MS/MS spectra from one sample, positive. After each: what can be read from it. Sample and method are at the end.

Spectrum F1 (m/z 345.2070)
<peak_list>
<p mz="67.0548" intensity="6" label="C5H7+"/>
<p mz="81.0704" intensity="10" label="C6H9+"/>
<p mz="91.0546" intensity="7" label="C7H7+"/>
<p mz="93.0703" intensity="10" label="C7H9+"/>
<p mz="95.0858" intensity="8" label="C7H11+"/>
<p mz="97.0651" intensity="7" label="C6H9O+"/>
<p mz="105.0702" intensity="10" label="C8H9+"/>
<p mz="107.0858" intensity="9" label="C8H11+"/>
<p mz="119.0856" intensity="7" label="C9H11+"/>
<p mz="121.0649" intensity="40" label="C8H9O+"/>
<p mz="131.0856" intensity="8" label="C10H11+"/>
<p mz="135.0804" intensity="7" label="C9H11O+"/>
<p mz="145.1012" intensity="9" label="C11H13+"/>
<p mz="147.0805" intensity="8" label="C10H11O+"/>
<p mz="163.1118" intensity="6" label="C11H15O+"/>
<p mz="242.1661" intensity="11" label="C17H22O+•"/>
<p mz="301.1792" intensity="10" label="C19H25O3+"/>
<p mz="345.2053" intensity="100" label="C21H29O4+ precursor"/>
</peak_list>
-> Ion formula C21H29O4+; adduct and structure open. Class: Steroids and steroid derivatives. tR 2.6 min.
Structure candidates, most likely first: 21-hydroxypregn-4-ene-3,11,20-trione, CC12CCC(=O)C=C1CCC1C2C(=O)CC2(C)C(C(=O)CO)CCC12 as [M+H]+ (41%) | COC(=O)C1CCC2C3CCC4=CC(=O)CCC4(C)C3C(=O)CC12C as [M+H]+ (7%) | 18-Deoxyaldosterone, CC12CCC(=O)C=C1CCC1C2C2CC3(CO2)C(C(=O)CO)CCC13 as [M+H]+ (5%) | O=C1C=C2CCC3C(CCC4(CO)C(C(=O)CO)CCC34)C2(CO)CC1 as [M+H-H2O]+ (3%) | Formebolone, CC12C=C(C=O)C(=O)C=C1CCC1C2C(O)CC2(C)C1CCC2(C)O as [M+H]+ (3%) | something else (41%)

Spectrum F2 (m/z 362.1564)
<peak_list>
<p mz="57.0706" intensity="20" label="C4H9+"/>
<p mz="69.9955" intensity="17"/>
<p mz="70.0293" intensity="16" label="C3H4NO+"/>
<p mz="70.0657" intensity="95" label="C4H8N+"/>
<p mz="72.0814" intensity="26" label="C4H10N+"/>
<p mz="81.0703" intensity="18" label="C6H9+"/>
<p mz="84.0448" intensity="36" label="C4H6NO+"/>
<p mz="84.0812" intensity="53" label="C5H10N+"/>
<p mz="86.0969" intensity="100" label="C5H12N+"/>
<p mz="88.0397" intensity="24" label="C3H6NO2+"/>
<p mz="91.0546" intensity="15" label="C7H7+"/>
<p mz="95.0858" intensity="18" label="C7H11+"/>
<p mz="102.0553" intensity="13" label="C4H8NO2+"/>
<p mz="110.0715" intensity="14" label="C5H8N3+"/>
<p mz="129.1026" intensity="23" label="C6H13N2O+"/>
<p mz="185.0557" intensity="16" label="C7H9N2O4+"/>
<p mz="231.0615" intensity="13" label="C8H11N2O6+"/>
<p mz="342.3057" intensity="14"/>
</peak_list>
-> Ion C14H24N3O8+, likely [M+H]+ of C14H23N3O8; structure open. tR 1.1 min.
Structure candidates for C14H23N3O8 [M+H]+, most likely first: Asp-Asp-Ile, CCC(C)C(NC(=O)C(CC(=O)O)NC(=O)C(N)CC(=O)O)C(=O)O (8%) | Asp-Asp-Leu, CC(C)CC(NC(=O)C(CC(=O)O)NC(=O)C(N)CC(=O)O)C(=O)O (6%) | something else (86%)

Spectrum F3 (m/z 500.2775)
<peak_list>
<p mz="57.0342" intensity="9" label="C3H5O+"/>
<p mz="62.0607" intensity="12" label="C2H8NO+"/>
<p mz="67.0549" intensity="38" label="C5H7+"/>
<p mz="79.0548" intensity="36" label="C6H7+"/>
<p mz="81.0704" intensity="27" label="C6H9+"/>
<p mz="86.0968" intensity="11" label="C5H12N+"/>
<p mz="91.0546" intensity="40" label="C7H7+"/>
<p mz="93.0703" intensity="33" label="C7H9+"/>
<p mz="95.0859" intensity="20" label="C7H11+"/>
<p mz="104.1073" intensity="29" label="C5H14NO+"/>
<p mz="105.0702" intensity="20" label="C8H9+"/>
<p mz="107.0859" intensity="12" label="C8H11+"/>
<p mz="117.0699" intensity="15" label="C9H9+"/>
<p mz="119.0857" intensity="17" label="C9H11+"/>
<p mz="131.0856" intensity="15" label="C10H11+"/>
<p mz="133.1012" intensity="10" label="C10H13+"/>
<p mz="359.2575" intensity="100" label="C23H35O3+"/>
<p mz="360.2606" intensity="26"/>
</peak_list>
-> Ion formula C25H43NO7P+; adduct and structure open. tR 2.8 min.

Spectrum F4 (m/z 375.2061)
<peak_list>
<p mz="56.0502" intensity="16" label="C3H6N+"/>
<p mz="70.0657" intensity="94" label="C4H8N+"/>
<p mz="72.0813" intensity="24" label="C4H10N+"/>
<p mz="84.0449" intensity="21" label="C4H6NO+"/>
<p mz="84.0813" intensity="100" label="C5H10N+"/>
<p mz="86.0969" intensity="50" label="C5H12N+"/>
<p mz="97.0288" intensity="15" label="C5H5O2+"/>
<p mz="104.0531" intensity="19" label="C4H10NS+"/>
<p mz="110.0350" intensity="13" label="C4H4N3O+"/>
<p mz="125.0473" intensity="13" label="C6H7NO2+•"/>
<p mz="128.0456" intensity="19" label="C4H6N3O2+"/>
<p mz="129.1023" intensity="46" label="C6H13N2O+"/>
<p mz="130.0863" intensity="25" label="C6H12NO2+"/>
<p mz="136.0618" intensity="87"/>
<p mz="147.1127" intensity="33" label="C6H15N2O2+"/>
<p mz="243.0716" intensity="10"/>
<p mz="244.1653" intensity="23" label="C11H22N3O3+"/>
<p mz="338.0992" intensity="11"/>
</peak_list>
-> Ion C16H31N4O4S+, likely [M+H]+ of C16H30N4O4S; structure open. tR 0.5 min.
Structure candidates for C16H30N4O4S [M+H]+, most likely first: Met-Lys-Pro, CSCCC(N)C(=O)NC(CCCCN)C(=O)N1CCCC1C(=O)O (43%) | something else (57%)

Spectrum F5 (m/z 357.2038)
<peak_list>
<p mz="55.0550" intensity="3" label="C4H7+"/>
<p mz="67.0549" intensity="4" label="C5H7+"/>
<p mz="79.0548" intensity="4" label="C6H7+"/>
<p mz="81.0704" intensity="6" label="C6H9+"/>
<p mz="85.0289" intensity="26" label="C4H5O2+"/>
<p mz="86.0322" intensity="9"/>
<p mz="87.0329" intensity="5"/>
<p mz="91.0547" intensity="4" label="C7H7+"/>
<p mz="93.0702" intensity="4" label="C7H9+"/>
<p mz="95.0858" intensity="6" label="C7H11+"/>
<p mz="105.0703" intensity="5" label="C8H9+"/>
<p mz="116.0531" intensity="4"/>
<p mz="119.0856" intensity="4" label="C9H11+"/>
<p mz="137.0460" intensity="9"/>
<p mz="339.1930" intensity="3" label="C20H28NaO3+"/>
<p mz="355.2653" intensity="9"/>
<p mz="355.3408" intensity="16"/>
<p mz="357.2030" intensity="100" label="C20H30NaO4+ precursor"/>
</peak_list>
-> Ion formula C20H30NaO4+; adduct and structure open. Another ion of the same compound would help confirm this. tR 2.8 min.

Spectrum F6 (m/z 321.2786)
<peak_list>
<p mz="55.0550" intensity="16" label="C4H7+"/>
<p mz="67.0548" intensity="82" label="C5H7+"/>
<p mz="69.0705" intensity="22" label="C5H9+"/>
<p mz="79.0547" intensity="20" label="C6H7+"/>
<p mz="81.0704" intensity="100" label="C6H9+"/>
<p mz="83.0859" intensity="18" label="C6H11+"/>
<p mz="91.0547" intensity="9" label="C7H7+"/>
<p mz="93.0702" intensity="23" label="C7H9+"/>
<p mz="95.0859" intensity="98" label="C7H11+"/>
<p mz="97.1015" intensity="9" label="C7H13+"/>
<p mz="107.0858" intensity="17" label="C8H11+"/>
<p mz="109.1014" intensity="43" label="C8H13+"/>
<p mz="121.1013" intensity="18" label="C9H13+"/>
<p mz="123.1168" intensity="15" label="C9H15+"/>
<p mz="135.1169" intensity="11" label="C10H15+"/>
<p mz="151.1480" intensity="9" label="C11H19+"/>
<p mz="319.2627" intensity="10"/>
<p mz="321.2777" intensity="34" label="C21H37O2+ precursor"/>
</peak_list>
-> Ion formula C21H37O2+; adduct and structure open. tR 3.6 min.

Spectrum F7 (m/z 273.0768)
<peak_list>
<p mz="67.0548" intensity="16" label="C5H7+"/>
<p mz="79.0547" intensity="12" label="C6H7+"/>
<p mz="81.0704" intensity="15"/>
<p mz="91.0546" intensity="21" label="C7H7+"/>
<p mz="95.0496" intensity="42" label="C6H7O+"/>
<p mz="95.0859" intensity="11"/>
<p mz="105.0701" intensity="13" label="C8H9+"/>
<p mz="107.0494" intensity="37" label="C7H7O+"/>
<p mz="121.0285" intensity="20" label="C7H5O2+"/>
<p mz="123.0441" intensity="83" label="C7H7O2+"/>
<p mz="131.0857" intensity="11"/>
<p mz="151.0389" intensity="26" label="C8H7O3+"/>
<p mz="153.0181" intensity="30" label="C7H5O4+"/>
<p mz="179.0338" intensity="34" label="C9H7O4+"/>
<p mz="227.0699" intensity="16" label="C14H11O3+"/>
<p mz="255.0649" intensity="18" label="C15H11O4+"/>
<p mz="271.0597" intensity="69"/>
<p mz="273.0753" intensity="100" label="C15H13O5+ precursor"/>
</peak_list>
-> Ion C15H13O5+, likely [M+H]+ of C15H12O5; structure open. tR 2.6 min.
Structure candidates for C15H12O5 [M+H]+, most likely first: BIDD:ER0071, O=C1c2c(O)cc(O)cc2OCC1c1ccc(O)cc1 (13%) | 6-Hydroxydihydrodaidzein, O=C1c2cc(O)c(O)cc2OCC1c1ccc(O)cc1 (10%) | 8-Hydroxydihydrodaidzein, O=C1c2ccc(O)c(O)c2OCC1c1ccc(O)cc1 (4%) | O=C1c2ccc(O)c(O)c2OC1Cc1ccc(O)cc1 (4%) | something else (69%)

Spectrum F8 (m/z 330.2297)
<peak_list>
<p mz="57.0706" intensity="13" label="C4H9+"/>
<p mz="60.0815" intensity="18" label="C3H10N+"/>
<p mz="67.0549" intensity="64" label="C5H7+"/>
<p mz="70.0657" intensity="27" label="C4H8N+"/>
<p mz="72.0814" intensity="18" label="C4H10N+"/>
<p mz="79.0548" intensity="13" label="C6H7+"/>
<p mz="81.0704" intensity="24" label="C6H9+"/>
<p mz="84.0813" intensity="23" label="C5H10N+"/>
<p mz="85.0289" intensity="83" label="C4H5O2+"/>
<p mz="86.0969" intensity="14" label="C5H12N+"/>
<p mz="93.0704" intensity="15" label="C7H9+"/>
<p mz="95.0859" intensity="18" label="C7H11+"/>
<p mz="105.0703" intensity="14" label="C8H9+"/>
<p mz="107.0858" intensity="13" label="C8H11+"/>
<p mz="109.1014" intensity="91" label="C8H13+"/>
<p mz="127.1118" intensity="22" label="C8H15O+"/>
<p mz="137.0460" intensity="16"/>
<p mz="330.2274" intensity="100" label="C17H32NO5+ precursor"/>
</peak_list>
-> Ion formula C17H32NO5+; adduct and structure open. tR 2.5 min.

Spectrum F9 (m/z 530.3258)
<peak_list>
<p mz="55.0550" intensity="10" label="C4H7+"/>
<p mz="62.0607" intensity="10" label="C2H8NO+"/>
<p mz="67.0548" intensity="31" label="C5H7+"/>
<p mz="69.0704" intensity="13" label="C5H9+"/>
<p mz="79.0547" intensity="21" label="C6H7+"/>
<p mz="81.0704" intensity="28" label="C6H9+"/>
<p mz="86.0968" intensity="23" label="C5H12N+"/>
<p mz="91.0546" intensity="21" label="C7H7+"/>
<p mz="93.0702" intensity="21" label="C7H9+"/>
<p mz="95.0859" intensity="19" label="C7H11+"/>
<p mz="104.1073" intensity="55" label="C5H14NO+"/>
<p mz="105.0701" intensity="13" label="C8H9+"/>
<p mz="107.0858" intensity="8" label="C8H11+"/>
<p mz="119.0856" intensity="9" label="C9H11+"/>
<p mz="124.9998" intensity="10" label="C2H6O4P+"/>
<p mz="184.0731" intensity="8" label="C5H15NO4P+"/>
<p mz="389.3044" intensity="100" label="C25H41O3+"/>
<p mz="390.3081" intensity="27"/>
</peak_list>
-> Ion formula C27H49NO7P+; adduct and structure open. Class: Glycerophospholipids. tR 3.0 min.

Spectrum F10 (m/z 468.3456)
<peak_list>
<p mz="55.0549" intensity="16" label="C4H7+"/>
<p mz="57.0706" intensity="41" label="C4H9+"/>
<p mz="62.0607" intensity="100" label="C2H8NO+"/>
<p mz="71.0861" intensity="28" label="C5H11+"/>
<p mz="75.0446" intensity="40" label="C3H7O2+"/>
<p mz="84.0812" intensity="42" label="C5H10N+"/>
<p mz="98.9845" intensity="56" label="H4O4P+"/>
<p mz="104.1073" intensity="20" label="C5H14NO+"/>
<p mz="112.1123" intensity="18" label="C7H14N+"/>
<p mz="155.0101" intensity="22" label="C3H8O5P+"/>
<p mz="184.0731" intensity="25" label="C5H15NO4P+"/>
<p mz="294.3148" intensity="40"/>
<p mz="295.3182" intensity="91"/>
<p mz="312.3250" intensity="18"/>
<p mz="313.3286" intensity="48"/>
<p mz="327.2889" intensity="16" label="C20H39O3+"/>
<p mz="425.3020" intensity="36" label="C21H46O6P+"/>
<p mz="449.3214" intensity="39"/>
</peak_list>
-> Ion formula C23H51NO6P+; adduct and structure open. tR 3.0 min.

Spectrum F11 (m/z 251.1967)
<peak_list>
<p mz="58.0656" intensity="1"/>
<p mz="60.0815" intensity="2"/>
<p mz="85.0287" intensity="1"/>
<p mz="102.0917" intensity="30" label="C5H12NO+"/>
<p mz="103.0950" intensity="1"/>
<p mz="104.1073" intensity="24" label="C5H14NO+"/>
<p mz="105.1106" intensity="3"/>
<p mz="112.8958" intensity="2"/>
<p mz="114.8932" intensity="9"/>
<p mz="118.0863" intensity="3"/>
<p mz="119.0899" intensity="2"/>
<p mz="134.0326" intensity="3"/>
<p mz="134.1175" intensity="100" label="C6H16NO2+"/>
<p mz="135.1211" intensity="6"/>
<p mz="166.9505" intensity="2"/>
<p mz="192.0143" intensity="3"/>
</peak_list>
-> Ion formula C11H27N2O4+; adduct and structure open. Class: Carboxylic acids and derivatives. tR 0.3 min.
Structure candidates for C11H23NO4 [M+NH4]+, most likely first: tert-butyl N,N-bis(2-methoxyethyl)carbamate, COCCN(CCOC)C(=O)OC(C)(C)C (31%) | something else (69%)

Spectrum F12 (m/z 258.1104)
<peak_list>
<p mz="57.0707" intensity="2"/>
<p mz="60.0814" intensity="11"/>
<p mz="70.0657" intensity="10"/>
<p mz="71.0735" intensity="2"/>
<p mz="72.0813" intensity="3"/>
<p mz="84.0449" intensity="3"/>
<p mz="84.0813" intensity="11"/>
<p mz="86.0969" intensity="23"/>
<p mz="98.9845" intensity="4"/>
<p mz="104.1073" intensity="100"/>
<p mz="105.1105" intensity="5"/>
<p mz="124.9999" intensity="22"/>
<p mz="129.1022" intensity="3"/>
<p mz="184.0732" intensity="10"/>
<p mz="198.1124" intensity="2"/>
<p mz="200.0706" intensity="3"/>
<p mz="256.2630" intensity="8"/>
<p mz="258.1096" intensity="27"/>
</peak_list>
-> No annotation. tR 0.6 min.

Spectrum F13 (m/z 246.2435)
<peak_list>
<p mz="55.0550" intensity="1" label="C4H7+"/>
<p mz="57.0706" intensity="7" label="C4H9+"/>
<p mz="67.0549" intensity="1"/>
<p mz="69.0705" intensity="1" label="C5H9+"/>
<p mz="70.0657" intensity="10" label="C4H8N+"/>
<p mz="71.0861" intensity="2" label="C5H11+"/>
<p mz="81.0704" intensity="2"/>
<p mz="85.0288" intensity="3"/>
<p mz="85.1018" intensity="1" label="C6H13+"/>
<p mz="88.0761" intensity="15" label="C4H10NO+"/>
<p mz="91.0545" intensity="1"/>
<p mz="93.0702" intensity="1"/>
<p mz="102.0917" intensity="5" label="C5H12NO+"/>
<p mz="105.0702" intensity="1"/>
<p mz="106.0865" intensity="8" label="C4H12NO2+"/>
<p mz="228.2320" intensity="6" label="C14H30NO+"/>
<p mz="229.2352" intensity="1"/>
<p mz="246.2424" intensity="100" label="C14H32NO2+ precursor"/>
</peak_list>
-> Level 3: related to the [M+H]+ ion of Lauryldiethanolamine, CCCCCCCCCCCCN(CCO)CCO, with -C2H4 (-28.0313 Da). Ion C14H32NO2+, neutral C14H31NO2. Most simply C2H4 fewer (chain two carbons shorter), position undetermined. The formula is firmer than the structure. tR 2.6 min.

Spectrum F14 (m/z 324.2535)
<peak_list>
<p mz="55.0550" intensity="52" label="C4H7+"/>
<p mz="57.0706" intensity="47" label="C4H9+"/>
<p mz="67.0549" intensity="67" label="C5H7+"/>
<p mz="69.0705" intensity="68" label="C5H9+"/>
<p mz="70.0657" intensity="31"/>
<p mz="71.0861" intensity="24" label="C5H11+"/>
<p mz="79.0547" intensity="26" label="C6H7+"/>
<p mz="81.0704" intensity="93" label="C6H9+"/>
<p mz="83.0860" intensity="52" label="C6H11+"/>
<p mz="93.0701" intensity="30" label="C7H9+"/>
<p mz="95.0858" intensity="66" label="C7H11+"/>
<p mz="97.1015" intensity="44" label="C7H13+"/>
<p mz="107.0857" intensity="29" label="C8H11+"/>
<p mz="109.1015" intensity="39" label="C8H13+"/>
<p mz="115.0868" intensity="23"/>
<p mz="121.1012" intensity="24" label="C9H13+"/>
<p mz="123.1167" intensity="17" label="C9H15+"/>
<p mz="324.2527" intensity="100" label="C19H34NO3+ precursor"/>
</peak_list>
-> Ion formula C19H34NO3+; adduct and structure open. tR 0.2 min.

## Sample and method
Species: Mus musculus
Acquired on: Q Exactive Plus
Run details: treatment: carnitine; material: large intestine tissue; health: acute Chagas disease (T. cruzi infected); intestine segment position: C; time: 10 days of treatment
Project: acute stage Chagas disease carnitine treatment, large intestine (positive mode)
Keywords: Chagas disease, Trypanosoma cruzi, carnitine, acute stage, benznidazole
